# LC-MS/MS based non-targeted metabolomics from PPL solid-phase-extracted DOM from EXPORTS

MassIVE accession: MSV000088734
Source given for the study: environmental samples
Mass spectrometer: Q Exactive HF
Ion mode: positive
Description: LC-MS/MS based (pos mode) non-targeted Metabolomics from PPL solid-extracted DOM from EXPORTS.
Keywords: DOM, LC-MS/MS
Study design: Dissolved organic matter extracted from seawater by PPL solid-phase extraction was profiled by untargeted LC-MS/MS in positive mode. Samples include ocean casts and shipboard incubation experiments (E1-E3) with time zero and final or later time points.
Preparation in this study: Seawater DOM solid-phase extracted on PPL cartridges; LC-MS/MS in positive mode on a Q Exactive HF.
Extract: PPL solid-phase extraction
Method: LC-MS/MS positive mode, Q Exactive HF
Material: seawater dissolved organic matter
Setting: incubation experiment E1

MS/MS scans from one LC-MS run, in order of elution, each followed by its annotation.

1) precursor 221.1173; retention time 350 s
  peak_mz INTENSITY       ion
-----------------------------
   73.047         7
   83.050        21 C5H7O+ loss of C8H10O2
   85.029        36 C4H5O2+ loss of C9H12O
   91.058        13
   97.065         8 C6H9O+ loss of C7H8O2
  105.034        12 C7H5O+ loss of C6H12O2
  105.070        16 C8H9+ loss of C5H8O3
  107.086        10 C8H11+ loss of C5H6O3
  112.022        83
  119.085        19 C9H11+ loss of C4H6O3
  133.101        22 C10H13+ loss of C3H4O3
  137.060        12 C8H9O2+ loss of C5H8O
  137.096        23 C9H13O+ loss of C4H4O2
  147.080        15 C10H11O+ loss of C3H6O2
  147.117        14 C11H15+ loss of C2H2O3
  151.076         8 C9H11O2+ loss of C4H6O
  161.060        12 C10H9O2+ loss of C3H8O
  161.096       100 C11H13O+ loss of C2H4O2
  161.133        14
  163.075        17 C10H11O2+ loss of C3H6O
  165.055        41 C9H9O3+ loss of C4H8
  175.075        11 C11H11O2+ loss of C2H6O
  175.112        30 C12H15O+ loss of CH2O2
  179.107        11 C11H15O2+ loss of C2H2O
  203.071         9
  203.106        51 C13H15O2+ loss of H2O
  206.109        10
  221.114        39
Which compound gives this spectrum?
Ion formula C13H17O3+; adduct and structure open.

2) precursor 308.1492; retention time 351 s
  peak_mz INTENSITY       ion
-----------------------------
   58.066        34  C3H8N+
   74.097         9 C4H12N+
  101.060         9 C5H9O2+
  117.070        17 C9H9+ loss of C7H13NO5
  118.086        45 C5H12NO2+ loss of C11H10O3
  145.065        85 C10H9O+ loss of C6H13NO4
  163.075       100 C10H11O2+ loss of C6H11NO3
  176.143         9 C12H18N+ loss of C4H4O5
  191.070        12 C11H11O3+ loss of C5H11NO2
  204.138        13 C13H18NO+ loss of C3H4O4
  206.118         5 C12H16NO2+ loss of C4H6O3
  220.133        11 C13H18NO2+ loss of C3H4O3
  230.117        12 C14H16NO2+ loss of C2H6O3
  248.128        56 C14H18NO3+ loss of C2H4O2
  258.112         8
  262.145         9 C15H20NO3+ loss of CH2O2
  290.142         8
  308.150         9 C16H22NO5+ precursor
What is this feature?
Likely formula C16H21NO5 ([M+H]+, ion C16H22NO5+). Class: Carboxylic acids and derivatives.

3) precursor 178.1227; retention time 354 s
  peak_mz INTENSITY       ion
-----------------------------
   55.055        23 C4H7+ loss of C7H9NO
   57.071        12 C4H9+ loss of C7H7NO
   72.045         5 C3H6NO+ loss of C8H10
   83.086        33 C6H11+ loss of C5H5NO
   86.061         7 C4H8NO+ loss of C7H8
   88.022        13
   97.102        39 C7H13+ loss of C4H3NO
  100.076         9 C5H10NO+ loss of C6H6
  105.034       100 C7H5O+ loss of C4H11N
  107.086         7 C8H11+ loss of C3H5NO
  125.096        13 C8H13O+ loss of C3H3N
  142.123         5
  178.123        63 C11H16NO+ precursor
Identity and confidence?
Ion formula C11H16NO+; adduct and structure open.

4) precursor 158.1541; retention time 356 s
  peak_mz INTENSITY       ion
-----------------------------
   55.935        11
   71.050         8 C4H7O+ loss of C5H13N
   71.086         3 C5H11+ loss of C4H9NO
   88.076        61 C4H10NO+ loss of C5H10
   88.113         5 C5H14N+ loss of C4H6O
   97.008         3
  106.993         3
  125.003        10
  128.951         8
  135.946         4
  146.961         6
  153.956         4
  158.154       100 C9H20NO+ precursor
Best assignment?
Likely formula C9H19NO ([M+H]+, ion C9H20NO+).

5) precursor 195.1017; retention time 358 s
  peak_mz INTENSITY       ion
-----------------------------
   57.071       100 C4H9+ loss of C7H6O3
   93.070         4 C7H9+ loss of C4H6O3
  107.086         6 C8H11+ loss of C3H4O3
  111.044         5 C6H7O2+ loss of C5H8O
  121.101        11 C9H13+ loss of C2H2O3
  135.081         4 C9H11O+ loss of C2H4O2
  135.117         5
  137.096        16 C9H13O+ loss of C2H2O2
  139.039         9 C7H7O3+ loss of C4H8
  195.101        49 C11H15O3+ precursor
Identity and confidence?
Likely formula C11H14O3 ([M+H]+, ion C11H15O3+).

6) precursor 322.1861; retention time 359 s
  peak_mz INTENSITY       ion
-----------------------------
   74.097        22
  123.083         5
  129.018         7 C5H5O4+ loss of C9H23NO3
  133.050         8 C5H9O4+ loss of C9H19NO3
  133.101         7 C10H13+ loss of C4H15NO7
  157.050       100 C7H9O4+ loss of C7H19NO3
  192.102         6 C11H14NO2+ loss of C3H14O5
  203.090        10
  244.137         7
  258.154         8
  260.165        15
  262.109         8
  262.147        11
  290.105         8
  304.157        19
  307.142         8
What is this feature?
Ion formula C14H28NO7+; adduct and structure open.

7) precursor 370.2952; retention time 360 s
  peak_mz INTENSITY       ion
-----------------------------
   72.081       100 C4H10N+
   74.097        13
   81.071         9   C6H9+
   98.097         5 C6H12N+
  123.117        21  C9H15+
  370.296        50 C21H40NO4+ precursor
What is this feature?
Neutral formula C21H39NO4 ([M+H]+); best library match Methyl 1,2,2,6,6-pentamethyl-4-piperidinyl sebacate, SMILES O=C(CCCCCCCCC(=O)OC1CC(C)(C)N(C)C(C)(C)C1)OC. Regioisomers cannot be ruled out by MS2.

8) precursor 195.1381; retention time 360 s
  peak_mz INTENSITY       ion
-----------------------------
   57.071         9 C4H9+ loss of C8H10O2
   67.055         6 C5H7+ loss of C7H12O2
   69.071         5 C5H9+ loss of C7H10O2
   81.070         4 C6H9+ loss of C6H10O2
   85.065        10 C5H9O+ loss of C7H10O
   93.070        17 C7H9+ loss of C5H10O2
   95.086         5 C7H11+ loss of C5H8O2
  107.086        21 C8H11+ loss of C4H8O2
  109.101        14 C8H13+ loss of C4H6O2
  111.081        11 C7H11O+ loss of C5H8O
  119.086        11 C9H11+ loss of C3H8O2
  121.065         5 C8H9O+ loss of C4H10O
  121.101        60 C9H13+ loss of C3H6O2
  135.080         9 C9H11O+ loss of C3H8O
  135.117        18 C10H15+ loss of C2H4O2
  137.096       100 C9H13O+ loss of C3H6O
  149.096         8 C10H13O+ loss of C2H6O
  149.133        16 C11H17+ loss of CH2O2
  153.091         6 C9H13O2+ loss of C3H6
  153.127         5 C10H17O+ loss of C2H2O
  159.117         6 C12H15+ loss of 2 H2O
  163.076         4
  177.091         5
  177.128        21 C12H17O+ loss of H2O
  195.138        27 C12H19O2+ precursor
What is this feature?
Ion formula C12H19O2+; adduct and structure open.

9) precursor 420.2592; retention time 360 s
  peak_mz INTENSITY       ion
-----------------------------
   57.071        11   C4H9+
   71.086         6  C5H11+
   74.097        89
   87.045         5 C4H7O2+
   89.060        64 C4H9O2+
   91.055         5   C7H7+
   93.070        20   C7H9+
   95.050         4  C6H7O+
  112.052         9
  121.065       100  C8H9O+
  133.086        27 C6H13O3+
  147.081         8 C10H11O+
  149.024         5 C8H5O3+
  164.071        18 C9H10NO2+
  165.091        37 C10H13O2+
  177.113         6 C8H17O4+
  182.082         7 C9H12NO3+
  209.117         6
  218.875         9
Best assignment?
Ion formula C20H38NO8+; adduct and structure open. Class: Phenol ethers.

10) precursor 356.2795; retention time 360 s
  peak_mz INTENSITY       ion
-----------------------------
   58.066       100  C3H8N+
   74.097        30 C4H12N+
   81.071        12   C6H9+
   84.081         8 C5H10N+
  123.117        21  C9H15+
  140.144         9 C9H18N+
  356.280        37 C20H38NO4+ precursor
What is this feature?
Likely formula C20H37NO4 ([M+H]+, ion C20H38NO4+). Class: Fatty Acyls.
Possible structures for C20H37NO4 [M+H]+ (probability): COC(=O)CCCCCCCCC(=O)OC1CC(C)(C)NC(C)(C)C1 (in silico), p=0.11 | CCC(C)(CC(C)(C)C(=O)OC)C(=O)OC1CC(C)(C)NC(C)(C)C1, p=0.03 | something else, p=0.86

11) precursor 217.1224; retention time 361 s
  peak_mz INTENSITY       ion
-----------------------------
   95.086        11 C7H11+ loss of C7H6O2
  121.029        31 C7H5O2+ loss of C7H12
  123.081       100 C8H11O+ loss of C6H6O
  202.099         6
  217.122        29 C14H17O2+ precursor
Identity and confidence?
Ion formula C14H17O2+; adduct and structure open.

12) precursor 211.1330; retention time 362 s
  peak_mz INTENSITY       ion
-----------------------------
   69.071         4 C5H9+ loss of C7H10O3
   71.050        15 C4H7O+ loss of C8H12O2
   95.086         6 C7H11+ loss of C5H8O3
  107.086         6 C8H11+ loss of C4H8O3
  111.044        20 C6H7O2+ loss of C6H12O
  113.060         4 C6H9O2+ loss of C6H10O
  123.081       100 C8H11O+ loss of C4H8O2
  123.117         5 C9H15+ loss of C3H4O3
  125.096        16 C8H13O+ loss of C4H6O2
  127.076         5 C7H11O2+ loss of C5H8O
  141.091         6 C8H13O2+ loss of C4H6O
  151.112        21 C10H15O+ loss of C2H4O2
  153.091        81 C9H13O2+ loss of C3H6O
  165.128        11 C11H17O+ loss of CH2O2
  169.101         5
  193.122         9 C12H17O2+ loss of H2O
  193.159         5
  211.132        85 C12H19O3+ precursor
What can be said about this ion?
Ion formula C12H19O3+; adduct and structure open.

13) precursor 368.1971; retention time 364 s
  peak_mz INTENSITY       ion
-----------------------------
   58.066         6  C3H8N+
   74.097        15 C4H12N+
  181.065       100 C13H9O+ loss of C8H17N3O2
  238.123        22 C16H16NO+ loss of C5H10N2O2
  266.118        30 C17H16NO2+ loss of C4H10N2O
Best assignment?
Ion formula probably C21H26N3O3+.

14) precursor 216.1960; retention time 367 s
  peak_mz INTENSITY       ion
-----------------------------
   55.055        15 C4H7+ loss of C8H19NO2
   57.071        10 C4H9+ loss of C8H17NO2
   67.055         4 C5H7+ loss of C7H19NO2
   69.070        23 C5H9+ loss of C7H17NO2
   71.086         7 C5H11+ loss of C7H15NO2
   81.071        18 C6H9+ loss of C6H17NO2
   83.086        38 C6H11+ loss of C6H15NO2
   86.097       100
   93.071         8 C7H9+ loss of C5H17NO2
   95.086        13 C7H11+ loss of C5H15NO2
   97.065        10 C6H9O+ loss of C6H17NO
   97.102        29 C7H13+ loss of C5H13NO2
  107.086        13 C8H11+ loss of C4H15NO2
  109.101         4 C8H13+ loss of C4H13NO2
  111.081         9 C7H11O+ loss of C5H15NO
  114.092         4
  121.101        14 C9H13+ loss of C3H13NO2
  123.117         5 C9H15+ loss of C3H11NO2
  125.096         9
  128.107        80
  163.148        34 C12H19+ loss of 2 H2O + NH3
  170.118        61
  174.149         9 C9H20NO2+ loss of C3H6
  181.159        15 C12H21O+ loss of H2O + NH3
  198.185         6
Annotation?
Ion formula C12H26NO2+; adduct and structure open.

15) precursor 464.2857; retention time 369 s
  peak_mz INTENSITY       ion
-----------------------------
   57.071         8   C4H9+
   74.097       100
   87.045         5 C4H7O2+
   89.060        46 C4H9O2+
   93.070        17   C7H9+
  121.065        75  C8H9O+
  133.086        22 C6H13O3+
  147.081         5 C10H11O+
  165.091        21 C10H13O2+
  209.117         6 C12H17O3+
Best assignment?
Ion formula C22H42NO9+; adduct and structure open. Class: Phenol ethers.

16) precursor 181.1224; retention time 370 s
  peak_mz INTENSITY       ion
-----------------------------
   79.055         3 C6H7+ loss of C5H10O2
   80.946         3
   81.070         1 C6H9+ loss of C5H8O2
   93.070         8 C7H9+ loss of C4H8O2
   95.086         2 C7H11+ loss of C4H6O2
   97.065         1 C6H9O+ loss of C5H8O
  107.086         6 C8H11+ loss of C3H6O2
  111.045         2 C6H7O2+ loss of C5H10
  111.081         2 C7H11O+ loss of C4H6O
  121.065         4 C8H9O+ loss of C3H8O
  121.101        11 C9H13+ loss of C2H4O2
  135.081         6 C9H11O+ loss of C2H6O
  135.117         4 C10H15+ loss of CH2O2
  137.096         1 C9H13O+ loss of C2H4O
  139.076         3 C8H11O2+ loss of C3H6
  139.112        11 C9H15O+ loss of C2H2O
  139.982         3
  145.102         5 C11H13+ loss of 2 H2O
  153.070         2
  153.091         3 C9H13O2+ loss of C2H4
  153.128         1 C10H17O+ loss of CO
  157.934         1
  157.948         7
  163.076         2
  163.112         6 C11H15O+ loss of H2O
  165.071         1
  166.077         1
  181.122       100 C11H17O2+ precursor
Identity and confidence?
Ion formula C11H17O2+; adduct and structure open.

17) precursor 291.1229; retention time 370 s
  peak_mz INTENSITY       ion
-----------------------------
  121.029       100 C7H5O2+ loss of C9H14O3
  121.065         5 C8H9O+ loss of C8H10O4
  123.044        18 C7H7O2+ loss of C9H12O3
  135.081        17 C9H11O+ loss of C7H8O4
  171.081        10 C12H11O+ loss of C4H8O4
  185.096         5 C13H13O+ loss of C3H6O4
  189.091        10 C12H13O2+ loss of C4H6O3
  203.107         5 C13H15O2+ loss of C3H4O3
  213.091        11 C14H13O2+ loss of C2H6O3
  217.086        16 C13H13O3+ loss of C3H6O2
  231.101         9 C14H15O3+ loss of C2H4O2
  245.117        13 C15H17O3+ loss of CH2O2
  259.097         6 C15H15O4+ loss of CH4O
Which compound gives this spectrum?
Likely formula C16H18O5 ([M+H]+, ion C16H19O5+).

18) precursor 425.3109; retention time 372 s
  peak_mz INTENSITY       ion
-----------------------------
   57.034         7  C3H5O+
   59.050       100  C3H7O+
   74.097        12
  117.091        17 C6H13O2+
Identity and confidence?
C21H44O8, seen as [M+H]+; assigned to PPG (7), CC(O)COC(C)COC(C)COC(C)COC(C)COC(C)COC(C)CO. Class: Organooxygen compounds.
Possible structures for C21H44O8 [M+H]+ (probability): PPG (7), CC(O)COC(C)COC(C)COC(C)COC(C)COC(C)COC(C)CO, p=0.96 | something else, p=0.04

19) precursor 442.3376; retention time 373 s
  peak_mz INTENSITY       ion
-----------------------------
   57.034         5  C3H5O+
   57.071         5   C4H9+
   59.050       100  C3H7O+
   74.097        57
  117.091        31 C6H13O2+
  175.132         6
  218.780         4
Best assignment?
Ion formula C21H48NO8+; adduct and structure open. Class: Organooxygen compounds.

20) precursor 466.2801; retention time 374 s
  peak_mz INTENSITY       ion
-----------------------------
   57.071         9   C4H9+
   74.097       100 C4H12N+
   84.045         9 C4H6NO+
  102.055        17 C4H8NO2+
  124.076         6 C7H10NO+
  125.060         4 C7H9O2+
  142.086         4 C7H12NO2+
  222.149         5 C13H20NO2+
  234.149         6 C14H20NO2+
  448.269        51 C25H38NO6+ loss of H2O
  466.282        17 C25H40NO7+ precursor
Best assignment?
Ion formula probably C25H40NO7+.

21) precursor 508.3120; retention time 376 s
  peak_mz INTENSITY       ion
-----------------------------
   57.071         9   C4H9+
   74.097       100
   89.060        18 C4H9O2+
   93.070         5   C7H9+
  121.065        27  C8H9O+
  133.086        10 C6H13O3+
  165.091         8 C10H13O2+
  217.948         7
Which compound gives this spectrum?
Ion formula C24H46NO10+; adduct and structure open. Class: Phenol ethers.

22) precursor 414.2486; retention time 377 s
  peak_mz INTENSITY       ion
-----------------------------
   57.071         9   C4H9+
   74.097       100 C4H12N+
   76.040         4 C2H6NO2+
   83.050        22  C5H7O+
   95.050        14  C6H7O+
   95.086        13  C7H11+
   96.081         8 C6H10N+
   97.065         7  C6H9O+
   98.097         4 C6H12N+
  107.086         8  C8H11+
  109.065        10  C7H9O+
  121.102         5  C9H13+
  123.081         9 C8H11O+
  125.060        13 C7H9O2+
  133.101         6 C10H13+
  137.096         7 C9H13O+
  139.112         8 C9H15O+
  140.107         6 C8H14NO+
  143.071        13 C7H11O3+
  161.097         6 C11H13O+
  163.111         4 C11H15O+
  165.091        17 C10H13O2+
  175.112         5 C12H15O+
  179.107         6 C11H15O2+
  183.101        24 C10H15O3+
  201.112         6
  203.107         5 C13H15O2+
  207.102         7 C12H15O3+
What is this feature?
Ion formula C21H36NO7+; adduct and structure open.
